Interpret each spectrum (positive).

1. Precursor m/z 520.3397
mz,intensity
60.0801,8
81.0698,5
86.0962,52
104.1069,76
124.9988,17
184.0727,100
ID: Level 3: LPC 18:2 | C26H50NO7P | [M+H]+. tR 10.4 min.
Peaks: 60.0801 = C3H10N+; 81.0698 = C6H9+; 86.0962 = C5H12N+; 104.1069 = C5H14NO+; 124.9988 = C2H6O4P+; 184.0727 = C5H15NO4P+

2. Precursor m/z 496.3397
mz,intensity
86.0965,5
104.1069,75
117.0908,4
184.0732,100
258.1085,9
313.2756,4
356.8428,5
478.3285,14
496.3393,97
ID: lysophosphatidylcholine; LPC 16:0; C24H50NO7P; [M+H]+. tR 10.7 min.
Peaks: 86.0965 = C5H12N+; 104.1069 = C5H14NO+; 117.0908 = C6H13O2+; 184.0732 = C5H15NO4P+; 258.1085 = C8H21NO6P+; 478.3285 = C24H49NO6P+ (H2O lost); 496.3393 = C24H51NO7P+ precursor

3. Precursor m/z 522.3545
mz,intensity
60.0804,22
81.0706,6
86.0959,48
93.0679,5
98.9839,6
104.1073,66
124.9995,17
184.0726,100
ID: Lipid: LPC 18:1 (C26H52NO7P, [M+H]+). Double-bond position and branching are not determined. tR 11.0 min.
Peaks: 60.0804 = C3H10N+; 81.0706 = C6H9+; 86.0959 = C5H12N+; 98.9839 = H4O4P+; 104.1073 = C5H14NO+; 124.9995 = C2H6O4P+; 184.0726 = C5H15NO4P+

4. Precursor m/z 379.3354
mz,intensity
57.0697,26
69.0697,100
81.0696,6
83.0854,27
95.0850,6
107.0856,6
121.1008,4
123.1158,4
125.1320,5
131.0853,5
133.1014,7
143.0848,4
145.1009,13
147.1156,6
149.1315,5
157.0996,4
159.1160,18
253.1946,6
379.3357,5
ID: The ion is C28H43+. (p = 1.00). tR 12.0 min.
Peaks: 57.0697 = C4H9+; 69.0697 = C5H9+; 81.0696 = C6H9+; 83.0854 = C6H11+; 95.0850 = C7H11+; 107.0856 = C8H11+; 121.1008 = C9H13+; 123.1158 = C9H15+; 125.1320 = C9H17+; 131.0853 = C10H11+; 133.1014 = C10H13+; 143.0848 = C11H11+; 145.1009 = C11H13+; 147.1156 = C11H15+; 149.1315 = C11H17+; 159.1160 = C12H15+; 253.1946 = C19H25+ (C9H18 lost); 379.3357 = C28H43+ precursor
Possible structures (probability): Ergosterol, CC(C)C(C)C=CC(C)C1CCC2C3=CC=C4CC(O)CCC4(C)C3CCC21C as [M+H-H2O]+: 0.26; CC(C)C(C)C=CC(C)C1CCC2C3C(O)C=C4CC(O)CCC4(C)C3CCC12C as [M+H-2H2O]+: 0.08; CC1=C(C=CC2=CCCC3(C)C2CCC3C(C)C=CC(C)C(C)C)CC(O)CC1 as [M+H-H2O]+: 0.04; ergosta-7,22-diene-3beta,6beta-diol, CC(C)C(C)C=CC(C)C1CCC2C3=CC(O)C4CC(O)CCC4(C)C3CCC21C as [M+H-2H2O]+: 0.03; not listed: 0.59

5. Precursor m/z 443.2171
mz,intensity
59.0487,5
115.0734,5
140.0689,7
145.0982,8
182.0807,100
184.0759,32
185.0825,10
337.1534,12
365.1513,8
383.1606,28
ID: No confident match or formula. tR 12.6 min.

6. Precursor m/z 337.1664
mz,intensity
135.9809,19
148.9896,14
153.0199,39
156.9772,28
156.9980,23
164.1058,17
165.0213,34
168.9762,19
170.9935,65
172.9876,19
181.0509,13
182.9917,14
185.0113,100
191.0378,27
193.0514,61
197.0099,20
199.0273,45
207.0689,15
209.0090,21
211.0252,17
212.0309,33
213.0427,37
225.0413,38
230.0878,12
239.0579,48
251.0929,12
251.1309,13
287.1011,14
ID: Unassigned. tR 12.9 min.

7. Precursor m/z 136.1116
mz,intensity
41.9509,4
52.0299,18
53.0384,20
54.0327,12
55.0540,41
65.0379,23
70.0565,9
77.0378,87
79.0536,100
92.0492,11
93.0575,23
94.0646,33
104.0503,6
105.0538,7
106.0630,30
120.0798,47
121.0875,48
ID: The ion is C9H14N+. (p = 1.00). tR 13.8 min.
Peaks: 53.0384 = C4H5+ (C5H9N lost); 54.0327 = C3H4N+ (C6H10 lost); 55.0540 = C4H7+ (C5H7N lost); 65.0379 = C5H5+ (C4H9N lost); 77.0378 = C6H5+ (C3H9N lost); 79.0536 = C6H7+ (C3H7N lost); 92.0492 = C6H6N+ (C3H8 lost); 93.0575 = C6H7N+•; 94.0646 = C6H8N+ (C3H6 lost); 120.0798 = C8H10N+ (CH4 lost); 121.0875 = C8H11N+•

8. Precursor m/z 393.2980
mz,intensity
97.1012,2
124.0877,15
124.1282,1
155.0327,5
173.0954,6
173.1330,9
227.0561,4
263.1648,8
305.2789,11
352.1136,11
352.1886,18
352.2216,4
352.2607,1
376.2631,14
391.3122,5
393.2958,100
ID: Unassigned. tR 14.4 min.

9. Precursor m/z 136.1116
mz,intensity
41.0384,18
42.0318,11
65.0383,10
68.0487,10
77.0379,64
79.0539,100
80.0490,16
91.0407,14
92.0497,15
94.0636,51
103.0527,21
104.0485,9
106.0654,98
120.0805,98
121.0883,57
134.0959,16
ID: The ion is C9H14N+. (p = 1.00). tR 14.5 min.
Peaks: 41.0384 = C3H5+ (C6H9N lost); 65.0383 = C5H5+ (C4H9N lost); 68.0487 = C4H6N+ (C5H8 lost); 77.0379 = C6H5+ (C3H9N lost); 79.0539 = C6H7+ (C3H7N lost); 80.0490 = C5H6N+ (C4H8 lost); 92.0497 = C6H6N+ (C3H8 lost); 106.0654 = C7H8N+ (C2H6 lost); 120.0805 = C8H10N+ (CH4 lost); 121.0883 = C8H11N+•

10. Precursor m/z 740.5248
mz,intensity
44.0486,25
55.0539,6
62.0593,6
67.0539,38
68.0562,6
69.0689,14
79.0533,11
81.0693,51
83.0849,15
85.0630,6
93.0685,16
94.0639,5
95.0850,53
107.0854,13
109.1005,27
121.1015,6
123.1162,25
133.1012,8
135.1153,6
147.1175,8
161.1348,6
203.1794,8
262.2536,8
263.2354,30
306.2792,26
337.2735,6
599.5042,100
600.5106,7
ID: phosphatidylethanolamine; PE 36:4; C41H74NO8P; [M+H]+. Only the total of carbons and double bonds is known. tR 14.9 min.
Peaks: 44.0486 = C2H6N+; 55.0539 = C4H7+; 62.0593 = C2H8NO+; 67.0539 = C5H7+; 69.0689 = C5H9+; 79.0533 = C6H7+; 81.0693 = C6H9+; 83.0849 = C6H11+; 94.0639 = C6H8N+; 95.0850 = C7H11+; 107.0854 = C8H11+; 109.1005 = C8H13+; 121.1015 = C9H13+; 123.1162 = C9H15+; 133.1012 = C10H13+; 203.1794 = C15H23+; 263.2354 = C18H31O+; 306.2792 = C20H36NO+; 337.2735 = C21H37O3+; 599.5042 = C39H67O4+ (C2H8NO4P lost); 600.5106 = C35H71NO4P+ (C6H4O4 lost)

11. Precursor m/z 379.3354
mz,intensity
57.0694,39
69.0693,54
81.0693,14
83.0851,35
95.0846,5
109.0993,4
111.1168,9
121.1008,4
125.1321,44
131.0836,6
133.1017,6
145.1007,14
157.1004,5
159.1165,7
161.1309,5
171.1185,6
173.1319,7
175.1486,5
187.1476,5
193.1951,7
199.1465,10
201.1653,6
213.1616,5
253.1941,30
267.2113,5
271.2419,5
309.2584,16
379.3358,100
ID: The ion is C28H43+. (p = 1.00). tR 15.0 min.
Peaks: 57.0694 = C4H9+; 69.0693 = C5H9+; 81.0693 = C6H9+; 83.0851 = C6H11+; 95.0846 = C7H11+; 111.1168 = C8H15+; 121.1008 = C9H13+; 125.1321 = C9H17+; 133.1017 = C10H13+; 145.1007 = C11H13+; 157.1004 = C12H13+; 159.1165 = C12H15+; 173.1319 = C13H17+; 175.1486 = C13H19+; 187.1476 = C14H19+ (C14H24 lost); 193.1951 = C14H25+ (C14H18 lost); 253.1941 = C19H25+ (C9H18 lost); 271.2419 = C20H31+ (C8H12 lost); 379.3358 = C28H43+ precursor
Possible structures (probability): Ergosterol, CC(C)C(C)C=CC(C)C1CCC2C3=CC=C4CC(O)CCC4(C)C3CCC21C as [M+H-H2O]+: 0.26; CC(C)C(C)C=CC(C)C1CCC2C3C(O)C=C4CC(O)CCC4(C)C3CCC12C as [M+H-2H2O]+: 0.08; CC1=C(C=CC2=CCCC3(C)C2CCC3C(C)C=CC(C)C(C)C)CC(O)CC1 as [M+H-H2O]+: 0.04; ergosta-7,22-diene-3beta,6beta-diol, CC(C)C(C)C=CC(C)C1CCC2C3=CC(O)C4CC(O)CCC4(C)C3CCC21C as [M+H-2H2O]+: 0.03; not listed: 0.59

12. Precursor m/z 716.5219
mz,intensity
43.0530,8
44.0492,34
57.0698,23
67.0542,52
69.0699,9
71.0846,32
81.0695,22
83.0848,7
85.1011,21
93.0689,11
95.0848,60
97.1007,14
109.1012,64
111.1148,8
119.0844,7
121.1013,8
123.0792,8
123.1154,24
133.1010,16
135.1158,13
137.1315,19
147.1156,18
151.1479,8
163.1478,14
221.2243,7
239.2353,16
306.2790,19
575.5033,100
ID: PE 34:2, C39H74NO8P, [M+H]+; phosphatidylethanolamine by its class-specific fragments. Only the total of carbons and double bonds is known. tR 15.1 min.
Peaks: 44.0492 = C2H6N+; 57.0698 = C4H9+; 67.0542 = C5H7+; 69.0699 = C5H9+; 71.0846 = C5H11+; 81.0695 = C6H9+; 83.0848 = C6H11+; 85.1011 = C6H13+; 93.0689 = C7H9+; 95.0848 = C7H11+; 97.1007 = C7H13+; 109.1012 = C8H13+; 119.0844 = C9H11+; 121.1013 = C9H13+; 123.0792 = C8H11O+; 133.1010 = C10H13+; 135.1158 = C10H15+; 137.1315 = C10H17+; 147.1156 = C11H15+; 151.1479 = C11H19+; 163.1478 = C12H19+; 239.2353 = C16H31O+; 306.2790 = C20H36NO+; 575.5033 = C37H67O4+ (C2H8NO4P lost)

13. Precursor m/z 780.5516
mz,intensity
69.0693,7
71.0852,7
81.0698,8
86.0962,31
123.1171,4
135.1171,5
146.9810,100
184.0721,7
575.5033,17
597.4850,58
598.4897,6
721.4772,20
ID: Ion C42H80NNaO8P+, likely [M+Na]+ of C42H80NO8P; structure open. (p = 0.96). tR 15.2 min.
Peaks: 69.0693 = C5H9+; 71.0852 = C5H11+; 81.0698 = C6H9+; 86.0962 = C5H12N+; 123.1171 = C9H15+; 135.1171 = C10H15+; 146.9810 = C2H5NaO4P+; 575.5033 = C37H67O4+; 721.4772 = C39H71NaO8P+ (C3H9N lost)

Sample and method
Species: Aspergillus section Flavi
Acquired on: Agilent Quadrupole Time-of-Flight LC/MS
Preparation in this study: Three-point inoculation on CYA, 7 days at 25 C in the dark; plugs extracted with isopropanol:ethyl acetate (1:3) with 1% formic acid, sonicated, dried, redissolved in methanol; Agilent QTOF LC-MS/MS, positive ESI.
Sample metadata: time: 7 days; material: agar culture plugs; extract: isopropanol:ethyl acetate (1:3) with 1% formic acid; medium: Czapek yeast agar (CYA)
Title: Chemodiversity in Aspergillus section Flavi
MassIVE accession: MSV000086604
